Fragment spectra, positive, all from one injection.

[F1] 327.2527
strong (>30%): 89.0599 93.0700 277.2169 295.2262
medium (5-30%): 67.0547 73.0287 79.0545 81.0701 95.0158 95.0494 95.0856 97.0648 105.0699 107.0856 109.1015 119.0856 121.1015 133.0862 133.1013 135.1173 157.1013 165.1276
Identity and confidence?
C19H35O4+; most likely C19H34O4 as [M+H]+. No structure assigned. Estimated probability 0.85. RT 4.5 min.
Fragment ions: 295.2262 C18H31O3+ (CH4O lost) | 277.2169 C18H29O2+ (CH6O2 lost) | 165.1276 C11H17O+ | 157.1013 C12H13+ | 135.1173 C10H15+ | 133.1013 C10H13+ | 121.1015 C9H13+ | 119.0856 C9H11+ | 109.1015 C8H13+ | 107.0856 C8H11+ | 105.0699 C8H9+ | 97.0648 C6H9O+ | 95.0856 C7H11+ | 95.0494 C6H7O+ | 93.0700 C7H9+ | 81.0701 C6H9+ | 79.0545 C6H7+ | 73.0287 C3H5O2+ | 67.0547 C5H7+

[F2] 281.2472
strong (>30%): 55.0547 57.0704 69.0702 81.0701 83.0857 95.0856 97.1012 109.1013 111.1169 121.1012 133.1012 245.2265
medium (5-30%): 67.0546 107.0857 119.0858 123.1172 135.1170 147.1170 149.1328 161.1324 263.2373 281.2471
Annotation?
The ion is C18H33O2+. Likely class: Fatty Acyls. Estimated probability 1.00. RT 4.4 min.
Fragment ions: 281.2471 C18H33O2+ (precursor) | 263.2373 C18H31O+ (H2O lost) | 245.2265 C18H29+ (2 H2O lost) | 149.1328 C11H17+ | 147.1170 C11H15+ | 135.1170 C10H15+ | 133.1012 C10H13+ | 123.1172 C9H15+ | 121.1012 C9H13+ | 119.0858 C9H11+ | 111.1169 C8H15+ | 109.1013 C8H13+ | 107.0857 C8H11+ | 97.1012 C7H13+ | 95.0856 C7H11+ | 83.0857 C6H11+ | 81.0701 C6H9+ | 69.0702 C5H9+ | 67.0546 C5H7+ | 57.0704 C4H9+ | 55.0547 C4H7+

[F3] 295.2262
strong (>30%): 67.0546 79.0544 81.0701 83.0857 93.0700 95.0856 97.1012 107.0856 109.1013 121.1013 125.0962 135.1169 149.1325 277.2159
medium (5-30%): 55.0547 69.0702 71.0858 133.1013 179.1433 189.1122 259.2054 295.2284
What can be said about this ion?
The ion is C18H31O3+. Estimated probability 1.00. RT 4.4 min.
Fragment ions: 295.2284 C18H31O3+ (precursor) | 277.2159 C18H29O2+ (H2O lost) | 259.2054 C18H27O+ (2 H2O lost) | 179.1433 C12H19O+ | 149.1325 C11H17+ | 135.1169 C10H15+ | 133.1013 C10H13+ | 125.0962 C8H13O+ | 121.1013 C9H13+ | 109.1013 C8H13+ | 107.0856 C8H11+ | 97.1012 C7H13+ | 95.0856 C7H11+ | 93.0700 C7H9+ | 83.0857 C6H11+ | 81.0701 C6H9+ | 79.0544 C6H7+ | 71.0858 C5H11+ | 69.0702 C5H9+ | 67.0546 C5H7+ | 55.0547 C4H7+

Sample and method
Source given for the study: environmental samples
Instrument: Q Exactive
Preparation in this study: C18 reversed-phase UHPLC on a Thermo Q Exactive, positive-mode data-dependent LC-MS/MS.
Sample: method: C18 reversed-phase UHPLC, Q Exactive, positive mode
Project: EMP 500 Metabolomics
Tags: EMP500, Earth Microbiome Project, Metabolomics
